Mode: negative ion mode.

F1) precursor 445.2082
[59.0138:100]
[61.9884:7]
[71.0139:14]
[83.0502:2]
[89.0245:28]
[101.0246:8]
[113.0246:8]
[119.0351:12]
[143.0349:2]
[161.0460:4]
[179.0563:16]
Ion C21H33O10-, likely [M-H]- of C21H34O10; structure open. Likely class: Prenol lipids. Confidence 0.73. CE 27.5.
Peak assignments: 59.0138 C2H3O2- | 71.0139 C3H3O2- | 89.0245 C3H5O3- | 101.0246 C4H5O3- | 113.0246 C5H5O3- | 119.0351 C4H7O4- | 161.0460 C6H9O5- | 179.0563 C6H11O6-
Candidates, with the chance of each: CC(C=CC1(O)C(C)(C)CC(OC2OC(CO)C(O)C(O)C2O)CC1(C)O)=CC(=O)O as [M-H]-, p=5% | CC(=O)C=CC=C1C(C)(C)CC(OC2OC(CO)C(O)C(O)C2O)CC1(C)O as [M+HCOO]-, p=4% | CC(=CCC(COC1OC(CO)C(O)C(O)C1O)C(C)C(=O)O)CC1CC(C)C(=O)O1 as [M-H]-, p=3% | other, p=88%

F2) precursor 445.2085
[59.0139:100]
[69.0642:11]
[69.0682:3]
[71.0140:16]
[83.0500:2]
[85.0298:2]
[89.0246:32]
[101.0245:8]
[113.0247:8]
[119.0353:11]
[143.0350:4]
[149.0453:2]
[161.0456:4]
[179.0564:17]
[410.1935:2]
Ion C21H33O10-, likely [M-H]- of C21H34O10; structure open. Likely class: Prenol lipids. Confidence 0.72. CE 27.5.
Peak assignments: 59.0139 C2H3O2- | 71.0140 C3H3O2- | 89.0246 C3H5O3- | 101.0245 C4H5O3- | 113.0247 C5H5O3- | 119.0353 C4H7O4- | 179.0564 C6H11O6-
Candidates, with the chance of each: CC(C=CC1(O)C(C)(C)CC(OC2OC(CO)C(O)C(O)C2O)CC1(C)O)=CC(=O)O as [M-H]-, p=5% | CC(=O)C=CC=C1C(C)(C)CC(OC2OC(CO)C(O)C(O)C2O)CC1(C)O as [M+HCOO]-, p=4% | CC(=CCC(COC1OC(CO)C(O)C(O)C1O)C(C)C(=O)O)CC1CC(C)C(=O)O1 as [M-H]-, p=3% | other, p=88%

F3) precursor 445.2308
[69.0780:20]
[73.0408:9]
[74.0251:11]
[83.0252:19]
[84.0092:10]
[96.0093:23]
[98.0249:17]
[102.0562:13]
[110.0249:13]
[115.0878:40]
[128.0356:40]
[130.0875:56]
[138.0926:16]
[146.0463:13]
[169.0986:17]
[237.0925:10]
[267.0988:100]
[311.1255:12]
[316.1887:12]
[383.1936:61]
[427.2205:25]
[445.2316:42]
Ion C19H33N4O8-, likely [M-H]- of C19H34N4O8; structure open. Likely class: Polypeptides. Confidence 0.99. CE 27.5.
Peak assignments: 73.0408 C2H5N2O- | 74.0251 C2H4NO2- | 83.0252 C3H3N2O- | 84.0092 C3H2NO2- | 96.0093 C4H2NO2- | 98.0249 C4H4NO2- | 102.0562 C4H8NO2- | 110.0249 C5H4NO2- | 115.0878 C5H11N2O- | 128.0356 C5H6NO3- | 130.0875 C6H12NO2- | 138.0926 C8H12NO- | 146.0463 C5H8NO4- | 169.0986 C8H13N2O2- | 237.0925 C16H13O2- | 267.0988 C12H15N2O5- (loss of C7H18N2O3) | 311.1255 C14H19N2O6- (loss of C5H14N2O2) | 316.1887 C14H26N3O5- (loss of C5H7NO3) | 383.1936 C17H27N4O6- (loss of C2H6O2) | 427.2205 C19H31N4O7- (loss of H2O) | 445.2316 C19H33N4O8- precursor

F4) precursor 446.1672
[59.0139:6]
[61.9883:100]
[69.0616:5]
Formula only (level 4): ion C19H28NO11-; adduct uncertain. CE 27.5.
Peak assignments: 59.0139 C2H3O2-

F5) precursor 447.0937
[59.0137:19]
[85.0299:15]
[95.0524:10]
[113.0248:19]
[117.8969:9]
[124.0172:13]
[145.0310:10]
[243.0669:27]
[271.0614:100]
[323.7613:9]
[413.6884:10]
Ion C21H19O11-, likely [M-H]- of C21H20O11; structure open. Confidence 0.95. CE 27.5.
Peak assignments: 59.0137 C2H3O2- | 85.0299 C4H5O2- | 113.0248 C5H5O3- | 124.0172 C6H4O3-• | 243.0669 C14H11O4- | 271.0614 C15H11O5- (loss of C6H8O6)
Candidates for C21H20O11 [M-H]-, with the chance of each: O=C1CC(c2ccc(O)cc2)Oc2cc(OC3OC(C(=O)O)C(O)C(O)C3O)cc(O)c21, p=20% | O=C(O)C1OC(Oc2ccc(C3C=Cc4c(O)cc(O)cc4O3)cc2O)C(O)C(O)C1O, p=8% | other, p=72%

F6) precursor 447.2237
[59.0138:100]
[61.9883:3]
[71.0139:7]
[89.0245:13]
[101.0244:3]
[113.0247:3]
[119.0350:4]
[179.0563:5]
Composition C21H35O10-; not identified further. Likely class: Prenol lipids. Confidence 1.00. CE 27.5.
Peak assignments: 59.0138 C2H3O2- | 71.0139 C3H3O2- | 89.0245 C3H5O3- | 119.0350 C4H7O4- | 179.0563 C6H11O6-

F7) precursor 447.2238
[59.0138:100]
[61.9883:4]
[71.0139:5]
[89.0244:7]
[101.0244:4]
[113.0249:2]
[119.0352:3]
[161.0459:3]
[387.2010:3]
Composition C21H35O10-; not identified further. Likely class: Prenol lipids. Confidence 1.00. CE 27.5.
Peak assignments: 59.0138 C2H3O2- | 71.0139 C3H3O2- | 89.0244 C3H5O3- | 101.0244 C4H5O3-

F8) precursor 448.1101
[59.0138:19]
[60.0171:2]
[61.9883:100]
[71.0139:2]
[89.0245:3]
The ion is best explained as C17H22NO13-. CE 27.5.
Peak assignments: 59.0138 C2H3O2-

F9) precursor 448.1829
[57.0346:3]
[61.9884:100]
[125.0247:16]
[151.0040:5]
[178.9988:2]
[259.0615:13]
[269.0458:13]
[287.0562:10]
Unassigned. CE 27.5.

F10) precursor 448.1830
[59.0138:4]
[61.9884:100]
The ion is best explained as C19H30NO11-. CE 27.5.
Peak assignments: 59.0138 C2H3O2-

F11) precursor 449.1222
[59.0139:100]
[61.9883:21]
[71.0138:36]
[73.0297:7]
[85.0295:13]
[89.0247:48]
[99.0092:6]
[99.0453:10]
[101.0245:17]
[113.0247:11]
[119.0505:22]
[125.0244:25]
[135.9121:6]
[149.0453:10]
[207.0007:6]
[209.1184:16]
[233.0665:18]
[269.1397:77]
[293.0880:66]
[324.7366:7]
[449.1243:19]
Composition C19H26ClO10-; not identified further. Likely class: Organooxygen compounds. Confidence 0.97. CE 27.5.
Peak assignments: 59.0139 C2H3O2- | 71.0138 C3H3O2- | 73.0297 C3H5O2- | 85.0295 C4H5O2- | 89.0247 C3H5O3- | 99.0092 C4H3O3- | 99.0453 C5H7O2- | 101.0245 C4H5O3- | 113.0247 C5H5O3- | 119.0505 C8H7O- | 125.0244 C6H5O3- | 149.0453 C5H9O5- | 209.1184 C12H17O3- | 233.0665 C9H13O7- | 269.1397 C14H21O5- (loss of C5H5ClO5) | 293.0880 C11H17O9- (loss of C8H9ClO) | 449.1243 C19H26ClO10- precursor

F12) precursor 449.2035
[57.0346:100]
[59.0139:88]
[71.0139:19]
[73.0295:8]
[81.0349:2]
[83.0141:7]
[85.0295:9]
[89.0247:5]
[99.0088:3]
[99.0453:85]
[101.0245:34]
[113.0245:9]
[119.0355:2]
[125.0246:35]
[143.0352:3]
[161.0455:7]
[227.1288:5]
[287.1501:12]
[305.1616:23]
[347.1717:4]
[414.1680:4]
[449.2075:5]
Composition C20H33O11-; not identified further. Confidence 1.00. CE 27.5.
Peak assignments: 57.0346 C3H5O- | 59.0139 C2H3O2- | 71.0139 C3H3O2- | 73.0295 C3H5O2- | 83.0141 C4H3O2- | 85.0295 C4H5O2- | 89.0247 C3H5O3- | 99.0453 C5H7O2- | 101.0245 C4H5O3- | 113.0245 C5H5O3- | 125.0246 C6H5O3- | 161.0455 C6H9O5- | 227.1288 C12H19O4- | 287.1501 C14H23O6- (loss of C6H10O5) | 305.1616 C14H25O7- (loss of C6H8O4) | 449.2075 C20H33O11- precursor

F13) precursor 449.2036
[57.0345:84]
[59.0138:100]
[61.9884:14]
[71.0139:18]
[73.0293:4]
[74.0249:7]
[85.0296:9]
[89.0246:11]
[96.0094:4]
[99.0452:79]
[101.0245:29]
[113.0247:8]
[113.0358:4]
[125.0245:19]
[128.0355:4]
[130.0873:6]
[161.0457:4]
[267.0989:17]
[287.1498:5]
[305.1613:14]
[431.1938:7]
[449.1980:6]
Composition C20H33O11-; not identified further. Confidence 1.00. CE 27.5.
Peak assignments: 57.0345 C3H5O- | 59.0138 C2H3O2- | 71.0139 C3H3O2- | 73.0293 C3H5O2- | 85.0296 C4H5O2- | 89.0246 C3H5O3- | 99.0452 C5H7O2- | 101.0245 C4H5O3- | 113.0247 C5H5O3- | 125.0245 C6H5O3- | 287.1498 C14H23O6- (loss of C6H10O5) | 305.1613 C14H25O7- (loss of C6H8O4) | 431.1938 C20H31O10- (loss of H2O)

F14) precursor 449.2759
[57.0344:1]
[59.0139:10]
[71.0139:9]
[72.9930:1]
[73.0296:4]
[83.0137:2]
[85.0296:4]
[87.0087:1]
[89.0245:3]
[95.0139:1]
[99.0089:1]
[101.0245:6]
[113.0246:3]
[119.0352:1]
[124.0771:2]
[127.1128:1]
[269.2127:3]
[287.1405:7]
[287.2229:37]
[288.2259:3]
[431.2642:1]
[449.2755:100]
Ion C22H41O9-, likely [M-H]- of C22H42O9; structure open. Confidence 0.99. CE 27.5.
Peak assignments: 59.0139 C2H3O2- | 71.0139 C3H3O2- | 73.0296 C3H5O2- | 83.0137 C4H3O2- | 85.0296 C4H5O2- | 89.0245 C3H5O3- | 101.0245 C4H5O3- | 113.0246 C5H5O3- | 269.2127 C16H29O3- (loss of C6H12O6) | 287.2229 C16H31O4- (loss of C6H10O5) | 449.2755 C22H41O9- precursor
Candidates for C22H42O9 [M-H]-, with the chance of each: O=C(O)CCCCCCCCCCCCCC(O)COC1OC(CO)C(O)C(O)C1O (in silico), p=5% | O=C(O)CCCCCCCCC(O)CCCCCCOC1OC(CO)C(O)C(O)C1O (in silico), p=3% | O=C(O)CCCCCCC(O)CCCCCCCCOC1OC(CO)C(O)C(O)C1O (in silico), p=3% | O=C(O)CCCCCCCC(O)CCCCCCCOC1OC(CO)C(O)C(O)C1O (in silico), p=3% | other, p=86%

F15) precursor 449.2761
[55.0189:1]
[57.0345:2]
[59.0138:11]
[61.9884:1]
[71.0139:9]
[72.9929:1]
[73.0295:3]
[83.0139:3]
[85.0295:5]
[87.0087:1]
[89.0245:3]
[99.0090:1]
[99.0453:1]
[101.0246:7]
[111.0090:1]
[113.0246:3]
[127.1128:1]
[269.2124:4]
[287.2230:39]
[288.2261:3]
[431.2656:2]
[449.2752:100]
Ion C22H41O9-, likely [M-H]- of C22H42O9; structure open. Confidence 0.99. CE 27.5.
Peak assignments: 57.0345 C3H5O- | 59.0138 C2H3O2- | 71.0139 C3H3O2- | 73.0295 C3H5O2- | 83.0139 C4H3O2- | 85.0295 C4H5O2- | 89.0245 C3H5O3- | 101.0246 C4H5O3- | 113.0246 C5H5O3- | 269.2124 C16H29O3- (loss of C6H12O6) | 287.2230 C16H31O4- (loss of C6H10O5) | 431.2656 C22H39O8- (loss of H2O) | 449.2752 C22H41O9- precursor
Candidates for C22H42O9 [M-H]-, with the chance of each: O=C(O)CCCCCCCCCCCCCC(O)COC1OC(CO)C(O)C(O)C1O (in silico), p=5% | O=C(O)CCCCCCCCC(O)CCCCCCOC1OC(CO)C(O)C(O)C1O (in silico), p=3% | O=C(O)CCCCCCC(O)CCCCCCCCOC1OC(CO)C(O)C(O)C1O (in silico), p=3% | O=C(O)CCCCCCCC(O)CCCCCCCOC1OC(CO)C(O)C(O)C1O (in silico), p=3% | other, p=86%

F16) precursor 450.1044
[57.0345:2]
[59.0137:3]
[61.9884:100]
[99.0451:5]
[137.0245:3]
The ion is best explained as C20H20NO11-. CE 27.5.
Peak assignments: 99.0451 C5H7O2-

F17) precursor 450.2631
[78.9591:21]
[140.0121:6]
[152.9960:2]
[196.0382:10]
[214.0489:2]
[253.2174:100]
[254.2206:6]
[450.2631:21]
Level 3: LPE 16:1 | C21H42NO7P | [M-H]-. CE 27.5.
Peak assignments: 78.9591 O3P- | 140.0121 C2H7NO4P- | 196.0382 C5H11NO5P- | 253.2174 C16H29O2- (loss of C5H12NO5P) | 450.2631 C21H41NO7P- precursor

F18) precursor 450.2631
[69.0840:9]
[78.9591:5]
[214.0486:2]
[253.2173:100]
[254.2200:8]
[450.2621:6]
Fragments are those of a lysophosphatidylethanolamine. Mass fits LPE 16:1, C21H42NO7P, as [M-H]-. CE 27.5.
Peak assignments: 78.9591 O3P- | 253.2173 C16H29O2- (loss of C5H12NO5P) | 450.2621 C21H41NO7P- precursor

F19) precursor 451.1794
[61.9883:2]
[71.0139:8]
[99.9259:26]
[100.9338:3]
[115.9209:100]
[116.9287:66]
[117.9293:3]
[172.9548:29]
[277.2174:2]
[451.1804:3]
No annotation. CE 27.5.

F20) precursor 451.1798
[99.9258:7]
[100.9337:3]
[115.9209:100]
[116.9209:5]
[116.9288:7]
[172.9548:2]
Not annotated. CE 27.5.
